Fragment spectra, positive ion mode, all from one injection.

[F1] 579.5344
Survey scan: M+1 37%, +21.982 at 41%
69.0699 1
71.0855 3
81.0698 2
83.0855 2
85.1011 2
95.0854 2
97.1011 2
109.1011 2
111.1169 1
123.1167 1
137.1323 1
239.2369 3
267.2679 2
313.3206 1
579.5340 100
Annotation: Composition C37H71O4+; not identified further. Likely class: Glycerolipids. (p = 0.99). tR 492 s. Energy setting: 23.
Annotated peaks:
m/z 69.0699 C5H9+
m/z 71.0855 C5H11+
m/z 81.0698 C6H9+
m/z 83.0855 C6H11+
m/z 85.1011 C6H13+
m/z 95.0854 C7H11+
m/z 97.1011 C7H13+
m/z 109.1011 C8H13+
m/z 111.1169 C8H15+
m/z 123.1167 C9H15+
m/z 137.1323 C10H17+
m/z 239.2369 C16H31O+
m/z 267.2679 C18H35O+
m/z 579.5340 C37H71O4+ precursor

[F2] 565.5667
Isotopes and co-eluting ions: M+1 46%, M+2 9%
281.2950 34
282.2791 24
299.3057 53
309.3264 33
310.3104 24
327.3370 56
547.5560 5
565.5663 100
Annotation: Composition C36H73N2O2+; not identified further. (p = 1.00). tR 493 s. Energy setting: 23.
Annotated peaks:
m/z 281.2950 C18H37N2+
m/z 282.2791 C18H36NO+
m/z 299.3057 C18H39N2O+
m/z 309.3264 C20H41N2+
m/z 310.3104 C20H40NO+
m/z 327.3370 C20H43N2O+
m/z 547.5560 C36H71N2O+
m/z 565.5663 C36H73N2O2+ precursor

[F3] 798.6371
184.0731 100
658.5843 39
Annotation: Likely formula C46H88NO7P ([M+H]+, ion C46H89NO7P+). Likely class: Glycerophospholipids. (p = 0.99). tR 493 s. Energy setting: 23.
Annotated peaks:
m/z 184.0731 C5H15NO4P+

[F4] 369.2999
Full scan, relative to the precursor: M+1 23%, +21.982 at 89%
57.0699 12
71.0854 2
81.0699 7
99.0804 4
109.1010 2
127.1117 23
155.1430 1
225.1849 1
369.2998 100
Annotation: Composition C22H41O4+; not identified further. Likely class: Fatty Acyls. (p = 1.00). tR 494 s. Energy setting: 23.
Annotated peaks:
m/z 57.0699 C4H9+
m/z 71.0854 C5H11+
m/z 81.0699 C6H9+
m/z 99.0804 C6H11O+
m/z 109.1010 C8H13+
m/z 127.1117 C8H15O+
m/z 155.1430 C10H19O+
m/z 225.1849 C14H25O2+
m/z 369.2998 C22H41O4+ precursor

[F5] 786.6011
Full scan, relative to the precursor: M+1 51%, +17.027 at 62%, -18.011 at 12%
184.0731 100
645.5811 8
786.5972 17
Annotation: Composition C44H85NO8P+; not identified further. Likely class: Glycerophospholipids. (p = 1.00). tR 494 s. Energy setting: 23.
Annotated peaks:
m/z 184.0731 C5H15NO4P+
m/z 645.5811 C42H77O4+
m/z 786.5972 C44H85NO8P+ precursor

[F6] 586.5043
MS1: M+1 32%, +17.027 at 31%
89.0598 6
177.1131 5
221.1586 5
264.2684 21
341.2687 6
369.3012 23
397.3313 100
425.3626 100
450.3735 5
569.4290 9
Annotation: Composition C34H68NO6+; not identified further. Likely class: Glycerolipids. (p = 1.00). tR 495 s. Energy setting: 23.
Annotated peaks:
m/z 264.2684 C18H34N+
m/z 341.2687 C20H37O4+
m/z 397.3313 C24H45O4+
m/z 425.3626 C26H49O4+

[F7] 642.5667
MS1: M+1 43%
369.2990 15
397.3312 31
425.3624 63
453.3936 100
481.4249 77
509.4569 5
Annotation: Tentative composition C38H76NO6+. tR 496 s. Energy setting: 23.
Annotated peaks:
m/z 369.2990 C22H41O4+
m/z 397.3312 C24H45O4+
m/z 425.3624 C26H49O4+
m/z 453.3936 C28H53O4+
m/z 481.4249 C30H57O4+
m/z 509.4569 C32H61O4+

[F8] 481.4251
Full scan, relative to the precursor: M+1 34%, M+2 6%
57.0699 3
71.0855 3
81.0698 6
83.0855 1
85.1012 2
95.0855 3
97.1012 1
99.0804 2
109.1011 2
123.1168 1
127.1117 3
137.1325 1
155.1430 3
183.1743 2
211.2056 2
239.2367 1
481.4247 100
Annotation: Composition C30H57O4+; not identified further. Likely class: Glycerolipids. (p = 0.99). tR 496 s. Energy setting: 23.
Annotated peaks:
m/z 57.0699 C4H9+
m/z 71.0855 C5H11+
m/z 81.0698 C6H9+
m/z 83.0855 C6H11+
m/z 85.1012 C6H13+
m/z 95.0855 C7H11+
m/z 97.1012 C7H13+
m/z 99.0804 C6H11O+
m/z 109.1011 C8H13+
m/z 123.1168 C9H15+
m/z 127.1117 C8H15O+
m/z 137.1325 C10H17+
m/z 155.1430 C10H19O+
m/z 183.1743 C12H23O+
m/z 211.2056 C14H27O+
m/z 239.2367 C16H31O+
m/z 481.4247 C30H57O4+ precursor

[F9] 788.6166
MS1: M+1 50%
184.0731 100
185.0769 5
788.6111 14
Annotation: Lipid PC 36:1 (C44H86NO8P, [M+H]+); chains and positions are not fixed. (p = 0.92). tR 497 s. Energy setting: 23.
Annotated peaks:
m/z 184.0731 C5H15NO4P+
m/z 788.6111 C44H87NO8P+ precursor

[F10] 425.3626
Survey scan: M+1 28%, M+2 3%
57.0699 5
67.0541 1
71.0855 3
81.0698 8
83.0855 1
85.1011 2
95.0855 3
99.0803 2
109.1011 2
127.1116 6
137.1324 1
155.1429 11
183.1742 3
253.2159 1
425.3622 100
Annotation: Composition C26H49O4+; not identified further. May be an in-source fragment. (p = 1.00). tR 497 s. Energy setting: 23.
Annotated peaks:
m/z 57.0699 C4H9+
m/z 67.0541 C5H7+
m/z 71.0855 C5H11+
m/z 81.0698 C6H9+
m/z 83.0855 C6H11+
m/z 85.1011 C6H13+
m/z 95.0855 C7H11+
m/z 99.0803 C6H11O+
m/z 109.1011 C8H13+
m/z 127.1116 C8H15O+
m/z 137.1324 C10H17+
m/z 155.1429 C10H19O+
m/z 183.1742 C12H23O+
m/z 253.2159 C16H29O2+
m/z 425.3622 C26H49O4+ precursor

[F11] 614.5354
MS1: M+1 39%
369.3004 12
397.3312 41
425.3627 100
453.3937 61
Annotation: Likely formula C36H68O6 ([M+NH4]+, ion C36H72NO6+). (p = 0.98). tR 498 s. Energy setting: 23.
Annotated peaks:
m/z 369.3004 C22H41O4+
m/z 397.3312 C24H45O4+
m/z 425.3627 C26H49O4+
m/z 453.3937 C28H53O4+

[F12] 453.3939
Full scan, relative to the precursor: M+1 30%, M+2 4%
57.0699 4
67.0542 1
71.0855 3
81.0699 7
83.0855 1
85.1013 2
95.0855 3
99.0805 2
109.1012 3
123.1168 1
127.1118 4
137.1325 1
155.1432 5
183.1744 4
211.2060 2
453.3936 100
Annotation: Composition C28H53O4+; not identified further. (p = 0.94). tR 498 s. Energy setting: 23.
Annotated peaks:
m/z 57.0699 C4H9+
m/z 67.0542 C5H7+
m/z 71.0855 C5H11+
m/z 81.0699 C6H9+
m/z 83.0855 C6H11+
m/z 85.1013 C6H13+
m/z 95.0855 C7H11+
m/z 99.0805 C6H11O+
m/z 109.1012 C8H13+
m/z 123.1168 C9H15+
m/z 127.1118 C8H15O+
m/z 137.1325 C10H17+
m/z 155.1432 C10H19O+
m/z 183.1744 C12H23O+
m/z 211.2060 C14H27O+
m/z 453.3936 C28H53O4+ precursor

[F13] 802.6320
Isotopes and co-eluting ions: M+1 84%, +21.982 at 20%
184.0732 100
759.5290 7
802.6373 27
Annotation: PC 37:1, C45H88NO8P, [M+H]+; phosphatidylcholine by its class-specific fragments. tR 499 s. Energy setting: 23.
Annotated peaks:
m/z 184.0732 C5H15NO4P+
m/z 802.6373 C45H89NO8P+ precursor

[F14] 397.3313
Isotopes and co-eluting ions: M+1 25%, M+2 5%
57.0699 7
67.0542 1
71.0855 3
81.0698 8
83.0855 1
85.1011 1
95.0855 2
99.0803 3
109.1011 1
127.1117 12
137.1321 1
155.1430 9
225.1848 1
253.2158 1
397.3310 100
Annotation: Composition C24H45O4+; not identified further. Likely class: Fatty Acyls. May be an in-source fragment. (p = 0.99). tR 499 s. Energy setting: 23.
Annotated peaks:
m/z 57.0699 C4H9+
m/z 67.0542 C5H7+
m/z 71.0855 C5H11+
m/z 81.0698 C6H9+
m/z 83.0855 C6H11+
m/z 85.1011 C6H13+
m/z 95.0855 C7H11+
m/z 99.0803 C6H11O+
m/z 109.1011 C8H13+
m/z 127.1117 C8H15O+
m/z 137.1321 C10H17+
m/z 155.1430 C10H19O+
m/z 225.1848 C14H25O2+
m/z 253.2158 C16H29O2+
m/z 397.3310 C24H45O4+ precursor

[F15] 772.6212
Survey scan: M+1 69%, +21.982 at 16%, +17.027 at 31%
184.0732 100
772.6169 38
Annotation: Lipid PC O-36:2 (C44H86NO7P, [M+H]+); chains and positions are not fixed. (p = 0.99). tR 500 s. Energy setting: 23.
Annotated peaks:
m/z 184.0732 C5H15NO4P+
m/z 772.6169 C44H87NO7P+ precursor

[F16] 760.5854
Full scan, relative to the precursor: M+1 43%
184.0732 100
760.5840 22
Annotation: Fragments are those of a phosphatidylcholine. Mass fits PC 34:1, C42H82NO8P, as [M+H]+. Only the total of carbons and double bonds is known. tR 501 s. Energy setting: 23.
Annotated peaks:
m/z 184.0732 C5H15NO4P+
m/z 760.5840 C42H83NO8P+ precursor

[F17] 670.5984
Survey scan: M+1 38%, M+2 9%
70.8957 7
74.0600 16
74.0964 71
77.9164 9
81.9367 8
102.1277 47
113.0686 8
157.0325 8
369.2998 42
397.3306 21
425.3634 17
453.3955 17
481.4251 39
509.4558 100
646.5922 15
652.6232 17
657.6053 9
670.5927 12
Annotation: Composition C40H80NO6+; not identified further. (p = 1.00). tR 503 s. Energy setting: 23.
Annotated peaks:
m/z 369.2998 C22H41O4+
m/z 397.3306 C24H45O4+
m/z 425.3634 C26H49O4+
m/z 481.4251 C30H57O4+
m/z 509.4558 C32H61O4+
m/z 670.5927 C40H80NO6+ precursor

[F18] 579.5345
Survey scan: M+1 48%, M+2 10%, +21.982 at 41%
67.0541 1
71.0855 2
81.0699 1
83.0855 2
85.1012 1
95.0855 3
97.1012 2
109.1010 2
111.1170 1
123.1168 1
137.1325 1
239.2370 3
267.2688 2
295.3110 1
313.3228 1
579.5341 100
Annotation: Composition C37H71O4+; not identified further. Likely class: Glycerolipids. (p = 0.99). tR 503 s. Energy setting: 23.
Annotated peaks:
m/z 67.0541 C5H7+
m/z 71.0855 C5H11+
m/z 81.0699 C6H9+
m/z 83.0855 C6H11+
m/z 85.1012 C6H13+
m/z 95.0855 C7H11+
m/z 97.1012 C7H13+
m/z 109.1010 C8H13+
m/z 111.1170 C8H15+
m/z 123.1168 C9H15+
m/z 137.1325 C10H17+
m/z 239.2370 C16H31O+
m/z 267.2688 C18H35O+
m/z 579.5341 C37H71O4+ precursor

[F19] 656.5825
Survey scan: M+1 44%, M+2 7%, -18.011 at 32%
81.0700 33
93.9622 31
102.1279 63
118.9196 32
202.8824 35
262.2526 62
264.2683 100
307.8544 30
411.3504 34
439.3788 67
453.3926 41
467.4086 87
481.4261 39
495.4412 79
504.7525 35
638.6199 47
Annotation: Composition C39H78NO6+; not identified further. Likely class: Glycerolipids. (p = 1.00). tR 503 s. Energy setting: 23.
Annotated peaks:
m/z 81.0700 C6H9+
m/z 262.2526 C18H32N+
m/z 264.2683 C18H34N+
m/z 439.3788 C27H51O4+
m/z 453.3926 C28H53O4+
m/z 467.4086 C29H55O4+
m/z 481.4261 C30H57O4+
m/z 495.4412 C31H59O4+

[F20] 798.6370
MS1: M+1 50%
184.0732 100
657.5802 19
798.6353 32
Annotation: Level 3: PC O-38:3 | C46H88NO7P | [M+H]+. tR 504 s. Energy setting: 23.
Annotated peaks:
m/z 184.0732 C5H15NO4P+
m/z 657.5802 C43H77O4+
m/z 798.6353 C46H89NO7P+ precursor

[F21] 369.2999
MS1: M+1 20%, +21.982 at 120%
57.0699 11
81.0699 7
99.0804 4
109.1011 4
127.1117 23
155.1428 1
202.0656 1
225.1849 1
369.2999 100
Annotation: Composition C22H41O4+; not identified further. Likely class: Fatty Acyls. (p = 1.00). tR 505 s. Energy setting: 23.
Annotated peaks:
m/z 57.0699 C4H9+
m/z 81.0699 C6H9+
m/z 99.0804 C6H11O+
m/z 109.1011 C8H13+
m/z 127.1117 C8H15O+
m/z 155.1428 C10H19O+
m/z 225.1849 C14H25O2+
m/z 369.2999 C22H41O4+ precursor

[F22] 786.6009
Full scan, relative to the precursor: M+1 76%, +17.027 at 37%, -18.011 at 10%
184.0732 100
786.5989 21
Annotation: Composition C44H85NO8P+; not identified further. Likely class: Glycerophospholipids. (p = 1.00). tR 505 s. Energy setting: 23.
Annotated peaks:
m/z 184.0732 C5H15NO4P+
m/z 786.5989 C44H85NO8P+ precursor

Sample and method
Organism or sample type: Homo sapiens
Acquired on: Thermo Orbitrap Exploris 240
Strain: HFF-hTERT fibroblasts
Treatment: HCMV infection (TB40/E-GFP)
Time: 72 hours post infection
Material: cultured fibroblast cells
Run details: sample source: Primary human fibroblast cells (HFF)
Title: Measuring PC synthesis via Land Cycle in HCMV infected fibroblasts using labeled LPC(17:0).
